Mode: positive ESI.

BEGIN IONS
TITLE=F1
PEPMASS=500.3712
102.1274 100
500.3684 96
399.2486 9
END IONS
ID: Unknown. Elutes at 1.2 min.

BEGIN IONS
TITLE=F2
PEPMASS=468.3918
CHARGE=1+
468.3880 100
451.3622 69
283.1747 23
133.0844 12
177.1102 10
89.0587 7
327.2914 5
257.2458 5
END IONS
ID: C24H54NO7+; most likely C24H50O7 as [M+NH4]+. No structure assigned. Likely class: Organooxygen compounds. Elutes at 1.8 min.
Possible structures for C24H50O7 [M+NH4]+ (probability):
  Hexaethylene glycol monododecyl ether, CCCCCCCCCCCCOCCOCCOCCOCCOCCOCCO (45%)
  CCCCCCCCCCC(C)OCCOCCOCCOCCOCCOCCO (in silico) (4%)
  CCCCCCCC(CCCC)OCCOCCOCCOCCOCCOCCO (3%)
  none of these (48%)
Peaks:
  m/z 257.2458 C16H33O2+
  m/z 283.1747 C12H27O7+
  m/z 451.3622 C24H51O7+
  m/z 468.3880 C24H54NO7+ (precursor)

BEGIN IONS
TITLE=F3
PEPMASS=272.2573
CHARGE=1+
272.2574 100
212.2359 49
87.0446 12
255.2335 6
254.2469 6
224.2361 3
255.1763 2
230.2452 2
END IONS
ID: C16H34NO2+; most likely C16H33NO2 as [M+H]+. No structure assigned. Elutes at 1.3 min.
Possible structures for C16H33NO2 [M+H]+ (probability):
  CCCCCCCCCCCCNCCOC(C)=O (in silico) (13%)
  none of these (87%)
Peaks:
  m/z 87.0446 C4H7O2+
  m/z 212.2359 C14H30N+
  m/z 224.2361 C15H30N+
  m/z 254.2469 C16H32NO+
  m/z 272.2574 C16H34NO2+ (precursor)

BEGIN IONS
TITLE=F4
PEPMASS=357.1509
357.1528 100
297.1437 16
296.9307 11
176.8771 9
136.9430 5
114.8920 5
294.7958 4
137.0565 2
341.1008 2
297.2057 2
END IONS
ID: No annotation. Elutes at 0.5 min.

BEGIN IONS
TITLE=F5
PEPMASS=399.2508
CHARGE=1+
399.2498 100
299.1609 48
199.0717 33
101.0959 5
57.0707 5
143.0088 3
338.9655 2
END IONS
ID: Neutral formula C18H39O7P ([M+H]+); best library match Tri(butoxyethyl)phosphate, SMILES CCCCOCCOP(=O)(OCCOCCCC)OCCOCCCC. Compound class: Organic acids and derivatives / Organic phosphoric acids and derivatives. Elutes at 1.1 min.
Peaks:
  m/z 57.0707 C4H9+ (*CCCC)
  m/z 101.0959 C6H13O+ (*CCOCCCC)
  m/z 143.0088 C2H8O5P+
  m/z 199.0717 C6H16O5P+
  m/z 299.1609 C12H28O6P+ (*OP(=O)(OCCOCCCC)OCCOCCCC)
  m/z 399.2498 C18H40O7P+ (precursor)

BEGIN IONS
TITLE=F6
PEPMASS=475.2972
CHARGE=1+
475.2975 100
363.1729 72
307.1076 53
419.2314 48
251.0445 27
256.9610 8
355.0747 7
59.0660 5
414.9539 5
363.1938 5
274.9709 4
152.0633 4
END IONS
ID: C28H44O4P+; most likely C28H43O4P as [M+H]+. No structure assigned. Likely class: Organic phosphoric acids and derivatives. Elutes at 1.6 min.
Possible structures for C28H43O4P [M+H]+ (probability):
  bis(2,4-ditert-butylphenyl) hydrogen phosphate, CC(C)(C)c1ccc(OP(=O)(O)Oc2ccc(C(C)(C)C)cc2C(C)(C)C)c(C(C)(C)C)c1 (42%)
  none of these (58%)
Peaks:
  m/z 251.0445 C12H12O4P+
  m/z 307.1076 C16H20O4P+
  m/z 363.1729 C20H28O4P+
  m/z 419.2314 C24H36O4P+
  m/z 475.2975 C28H44O4P+ (precursor)

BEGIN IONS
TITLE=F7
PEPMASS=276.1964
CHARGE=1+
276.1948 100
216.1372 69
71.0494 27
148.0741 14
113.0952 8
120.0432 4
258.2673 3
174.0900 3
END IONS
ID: Composition C17H26NO2+; not identified further. Elutes at 1.2 min.
Peaks:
  m/z 71.0494 C4H7O+
  m/z 113.0952 C7H13O+
  m/z 120.0432 C7H6NO+
  m/z 148.0741 C9H10NO+
  m/z 174.0900 C11H12NO+
  m/z 216.1372 C14H18NO+
  m/z 276.1948 C17H26NO2+ (precursor)

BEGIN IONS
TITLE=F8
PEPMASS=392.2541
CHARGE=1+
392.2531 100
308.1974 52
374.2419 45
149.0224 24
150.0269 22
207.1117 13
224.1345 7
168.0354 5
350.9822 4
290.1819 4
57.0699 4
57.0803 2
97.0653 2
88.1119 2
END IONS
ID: C21H34N3O4+; most likely C21H33N3O4 as [M+H]+. No structure assigned. Likely class: Benzene and substituted derivatives. Elutes at 0.9 min.
Possible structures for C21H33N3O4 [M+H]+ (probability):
  CC(C)(C)C(=O)Nc1cc(NC(=O)C(C)(C)C)c(O)c(NC(=O)C(C)(C)C)c1 (in silico) (12%)
  none of these (88%)
Peaks:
  m/z 57.0699 C4H9+
  m/z 88.1119 C5H14N+
  m/z 97.0653 C6H9O+
  m/z 149.0224 C8H5O3+
  m/z 207.1117 C11H15N2O2+
  m/z 374.2419 C21H32N3O3+
  m/z 392.2531 C21H34N3O4+ (precursor)

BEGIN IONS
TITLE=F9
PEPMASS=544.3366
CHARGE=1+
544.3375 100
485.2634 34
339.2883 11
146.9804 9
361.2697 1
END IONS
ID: C26H52NNaO7P+; most likely C26H52NO7P as [M+Na]+. No structure assigned. Likely class: Glycerophospholipids. Elutes at 1.6 min.
Peaks:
  m/z 146.9804 C2H5NaO4P+
  m/z 339.2883 C21H39O3+
  m/z 485.2634 C23H43NaO7P+
  m/z 544.3375 C26H52NNaO7P+ (precursor)

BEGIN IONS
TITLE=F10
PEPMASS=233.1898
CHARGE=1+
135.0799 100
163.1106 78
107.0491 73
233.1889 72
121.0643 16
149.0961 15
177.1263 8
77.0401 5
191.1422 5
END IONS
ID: Composition C16H25O+; not identified further. Elutes at 1.3 min.
Peaks:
  m/z 107.0491 C7H7O+
  m/z 121.0643 C8H9O+
  m/z 135.0799 C9H11O+
  m/z 149.0961 C10H13O+
  m/z 163.1106 C11H15O+
  m/z 177.1263 C12H17O+
  m/z 191.1422 C13H19O+
  m/z 233.1889 C16H25O+ (precursor)

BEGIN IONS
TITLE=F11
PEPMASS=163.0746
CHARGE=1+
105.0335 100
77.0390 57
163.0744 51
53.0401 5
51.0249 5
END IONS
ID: Composition C10H11O2+; not identified further. Elutes at 0.9 min.
Possible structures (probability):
  Allyl benzoate, C=CCOC(=O)c1ccccc1 as [M+H]+ (32%)
  Benzoylacetone, CC(=O)CC(=O)c1ccccc1 as [M+H]+ (7%)
  cyclopropyl benzoate, O=C(OC1CC1)c1ccccc1 as [M+H]+ (4%)
  3-hydroxypropyl benzoate, O=C(OCCCO)c1ccccc1 as [M+H-H2O]+ (3%)
  2-hydroxypropyl benzoate, CC(O)COC(=O)c1ccccc1 as [M+H-H2O]+ (3%)
  none of these (51%)
Peaks:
  m/z 77.0390 C6H5+
  m/z 105.0335 C7H5O+
  m/z 163.0744 C10H11O2+ (precursor)

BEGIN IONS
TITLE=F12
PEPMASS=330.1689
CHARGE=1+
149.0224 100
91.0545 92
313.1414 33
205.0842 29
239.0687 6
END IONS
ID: Benzyl butyl phthalate, CCCCOC(=O)c1ccccc1C(=O)OCc1ccccc1 or a close isomer (C19H20O4, [M+NH4]+). Likely class: Benzene and substituted derivatives. Elutes at 1.1 min.
Possible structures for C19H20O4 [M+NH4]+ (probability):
  Benzyl butyl phthalate, CCCCOC(=O)c1ccccc1C(=O)OCc1ccccc1 (99%)
  none of these (1%)
Peaks:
  m/z 91.0545 C7H7+
  m/z 149.0224 C8H5O3+
  m/z 205.0842 C12H13O3+
  m/z 313.1414 C19H21O4+

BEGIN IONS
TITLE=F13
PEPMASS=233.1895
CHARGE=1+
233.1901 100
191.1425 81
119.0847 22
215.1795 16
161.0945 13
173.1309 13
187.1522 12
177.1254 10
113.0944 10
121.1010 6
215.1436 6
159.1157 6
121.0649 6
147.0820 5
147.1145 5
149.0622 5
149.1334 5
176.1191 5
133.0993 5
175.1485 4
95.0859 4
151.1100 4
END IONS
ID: Composition C16H25O+; not identified further. Elutes at 0.9 min.
Peaks:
  m/z 95.0859 C7H11+
  m/z 119.0847 C9H11+
  m/z 121.0649 C8H9O+
  m/z 121.1010 C9H13+
  m/z 151.1100 C10H15O+
  m/z 159.1157 C12H15+
  m/z 161.0945 C11H13O+
  m/z 173.1309 C13H17+
  m/z 175.1485 C13H19+
  m/z 177.1254 C12H17O+
  m/z 191.1425 C13H19O+
  m/z 215.1795 C16H23+
  m/z 233.1901 C16H25O+ (precursor)

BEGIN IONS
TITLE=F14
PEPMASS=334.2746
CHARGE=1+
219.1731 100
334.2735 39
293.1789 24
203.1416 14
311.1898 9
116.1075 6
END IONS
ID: Composition C21H36NO2+; not identified further. Elutes at 1.7 min.
Peaks:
  m/z 116.1075 C6H14NO+
  m/z 203.1416 C14H19O+
  m/z 219.1731 C15H23O+
  m/z 334.2735 C21H36NO2+ (precursor)

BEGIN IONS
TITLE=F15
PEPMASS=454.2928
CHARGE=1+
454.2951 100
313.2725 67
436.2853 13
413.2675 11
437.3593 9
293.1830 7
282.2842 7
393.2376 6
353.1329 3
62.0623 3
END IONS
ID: Level 3: LPE 16:0 | C21H44NO7P | [M+H]+. The spectrum gives chain length, not branching or attachment site. Elutes at 1.7 min.
Peaks:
  m/z 313.2725 C19H37O3+
  m/z 393.2376 C19H38O6P+
  m/z 413.2675 C19H42O7P+
  m/z 454.2951 C21H45NO7P+ (precursor)

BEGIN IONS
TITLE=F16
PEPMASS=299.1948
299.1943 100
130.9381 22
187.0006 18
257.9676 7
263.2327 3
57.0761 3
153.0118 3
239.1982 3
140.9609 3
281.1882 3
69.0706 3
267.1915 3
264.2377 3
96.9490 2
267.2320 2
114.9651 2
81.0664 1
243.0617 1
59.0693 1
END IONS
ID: No confident match or formula. Elutes at 1.7 min.

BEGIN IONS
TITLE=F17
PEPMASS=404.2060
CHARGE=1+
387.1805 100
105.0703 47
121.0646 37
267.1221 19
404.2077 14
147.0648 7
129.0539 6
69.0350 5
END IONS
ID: C22H30NO6+; most likely C22H26O6 as [M+NH4]+. No structure assigned. Elutes at 0.5 min.
Possible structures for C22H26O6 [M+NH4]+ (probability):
  Cc1ccc(C2OC3COC(c4ccc(C)cc4)OC3C(C(O)CO)O2)cc1 (47%)
  Cc1cccc(C2OC3COC(c4cccc(C)c4)OC3C(C(O)CO)O2)c1 (6%)
  Cc1ccccc1C1OC2COC(c3ccccc3C)OC2C(C(O)CO)O1 (5%)
  Cc1ccc(C2OCC(C3OC(c4ccc(C)cc4)OC3C(O)CO)O2)cc1 (4%)
  none of these (38%)
Peaks:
  m/z 105.0703 C8H9+
  m/z 121.0646 C8H9O+
  m/z 129.0539 C6H9O3+
  m/z 147.0648 C6H11O4+
  m/z 267.1221 C14H19O5+
  m/z 387.1805 C22H27O6+
  m/z 404.2077 C22H30NO6+ (precursor)

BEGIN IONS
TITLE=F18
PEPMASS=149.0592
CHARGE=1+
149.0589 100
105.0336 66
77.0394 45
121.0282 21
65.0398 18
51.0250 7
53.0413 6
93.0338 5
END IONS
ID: Composition C9H9O2+; not identified further. Elutes at 0.7 min.
Possible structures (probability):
  2-Hydroxyethyl benzoate, O=C(OCCO)c1ccccc1 as [M+H-H2O]+ (39%)
  2-phenyl-1,3-dioxolan-2-ol, OC1(c2ccccc2)OCCO1 as [M+H-H2O]+ (6%)
  Vinyl benzoate, C=COC(=O)c1ccccc1 as [M+H]+ (6%)
  Cinnamic acid, O=C(O)C=Cc1ccccc1 as [M+H]+ (4%)
  none of these (45%)
Peaks:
  m/z 77.0394 C6H5+
  m/z 93.0338 C6H5O+
  m/z 105.0336 C7H5O+
  m/z 121.0282 C7H5O2+
  m/z 149.0589 C9H9O2+ (precursor)

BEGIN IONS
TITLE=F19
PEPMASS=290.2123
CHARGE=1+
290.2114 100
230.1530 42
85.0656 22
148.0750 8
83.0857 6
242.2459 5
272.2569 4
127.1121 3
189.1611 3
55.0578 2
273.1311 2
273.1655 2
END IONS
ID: Composition C18H28NO2+; not identified further. Elutes at 1.8 min.
Peaks:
  m/z 83.0857 C6H11+
  m/z 85.0656 C5H9O+
  m/z 127.1121 C8H15O+
  m/z 148.0750 C9H10NO+
  m/z 230.1530 C15H20NO+
  m/z 290.2114 C18H28NO2+ (precursor)

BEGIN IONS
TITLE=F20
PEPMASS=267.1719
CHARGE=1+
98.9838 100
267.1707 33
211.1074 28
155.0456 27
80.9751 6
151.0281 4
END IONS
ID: Best structure, with high confidence: Tributyl phosphate, CCCCOP(=O)(OCCCC)OCCCC (C12H27O4P, [M+H]+). Likely class: Organic phosphoric acids and derivatives. Elutes at 1.1 min.
Possible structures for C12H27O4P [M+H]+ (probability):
  Tributyl phosphate, CCCCOP(=O)(OCCCC)OCCCC (92%)
  none of these (8%)
Peaks:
  m/z 98.9838 H4O4P+
  m/z 155.0456 C4H12O4P+
  m/z 211.1074 C8H20O4P+ (*OP(=O)(OCCCC)OCCCC)
  m/z 267.1707 C12H28O4P+ (precursor)

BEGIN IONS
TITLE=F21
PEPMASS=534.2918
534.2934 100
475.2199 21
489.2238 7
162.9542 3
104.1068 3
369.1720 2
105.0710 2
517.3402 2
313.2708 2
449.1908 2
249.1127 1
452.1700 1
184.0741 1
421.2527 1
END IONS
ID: No annotation. Elutes at 1.6 min.

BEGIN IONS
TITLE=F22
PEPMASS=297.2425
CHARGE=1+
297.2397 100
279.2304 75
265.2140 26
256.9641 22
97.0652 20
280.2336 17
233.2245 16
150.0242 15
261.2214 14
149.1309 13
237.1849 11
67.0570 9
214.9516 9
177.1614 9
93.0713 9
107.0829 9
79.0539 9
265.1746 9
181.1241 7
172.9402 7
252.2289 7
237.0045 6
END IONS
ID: Composition C18H33O3+; not identified further. Elutes at 1.0 min.
Peaks:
  m/z 79.0539 C6H7+
  m/z 97.0652 C6H9O+
  m/z 149.1309 C11H17+
  m/z 233.2245 C17H29+
  m/z 237.1849 C15H25O2+
  m/z 261.2214 C18H29O+
  m/z 265.2140 C17H29O2+
  m/z 279.2304 C18H31O2+
  m/z 297.2397 C18H33O3+ (precursor)

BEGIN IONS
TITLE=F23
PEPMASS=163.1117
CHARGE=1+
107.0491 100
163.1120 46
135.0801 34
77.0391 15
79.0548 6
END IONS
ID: Composition C11H15O+; not identified further. Elutes at 0.6 min.
Peaks:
  m/z 77.0391 C6H5+
  m/z 79.0548 C6H7+
  m/z 107.0491 C7H7O+
  m/z 135.0801 C9H11O+
  m/z 163.1120 C11H15O+ (precursor)

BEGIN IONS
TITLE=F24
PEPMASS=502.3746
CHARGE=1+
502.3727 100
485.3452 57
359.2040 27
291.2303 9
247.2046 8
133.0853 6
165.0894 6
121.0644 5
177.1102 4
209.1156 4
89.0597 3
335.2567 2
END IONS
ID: C27H52NO7+; most likely C27H48O7 as [M+NH4]+. No structure assigned. Likely class: Benzene and substituted derivatives. Elutes at 1.6 min.
Possible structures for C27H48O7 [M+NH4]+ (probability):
  CCCCCCC(C)(C)c1ccc(OCCOCCOCCOCCOCCOCCO)cc1 (13%)
  CCCCCCCCCc1ccc(OCCOCCOCCOCCOCCOCCO)cc1 (12%)
  none of these (75%)
Peaks:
  m/z 121.0644 C8H9O+
  m/z 165.0894 C10H13O2+
  m/z 209.1156 C12H17O3+
  m/z 247.2046 C17H27O+
  m/z 359.2040 C18H31O7+
  m/z 485.3452 C27H49O7+
  m/z 502.3727 C27H52NO7+ (precursor)

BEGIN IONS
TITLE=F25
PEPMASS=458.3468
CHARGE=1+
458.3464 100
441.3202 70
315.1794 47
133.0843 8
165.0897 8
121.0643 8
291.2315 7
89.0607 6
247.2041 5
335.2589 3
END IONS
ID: C25H48NO6+; most likely C25H44O6 as [M+NH4]+. No structure assigned. Likely class: Benzene and substituted derivatives. Elutes at 1.5 min.
Possible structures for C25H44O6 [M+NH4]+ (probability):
  CCCCCCC(C)(C)c1ccc(OCCOCCOCCOCCOCCO)cc1 (50%)
  CCCCCCCCCc1ccc(OCCOCCOCCOCCOCCO)cc1 (6%)
  CCC(C)CCC(CC)c1ccc(OCCOCCOCCOCCOCCO)cc1 (4%)
  CCCCCC(C)(CC)c1ccc(OCCOCCOCCOCCOCCO)cc1 (4%)
  none of these (36%)
Peaks:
  m/z 121.0643 C8H9O+
  m/z 165.0897 C10H13O2+
  m/z 247.2041 C17H27O+
  m/z 315.1794 C16H27O6+
  m/z 441.3202 C25H45O6+
  m/z 458.3464 C25H48NO6+ (precursor)

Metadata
Organism or sample type: Homo sapiens
Genotype: non-target control
Material: cells
Time: 24 h
Strain: Huh7 Lok cell line
Method: QTOF positive mode
Medium: delipidated serum DMEM
Treatment: oleic acid
Dose: 200 uM
Data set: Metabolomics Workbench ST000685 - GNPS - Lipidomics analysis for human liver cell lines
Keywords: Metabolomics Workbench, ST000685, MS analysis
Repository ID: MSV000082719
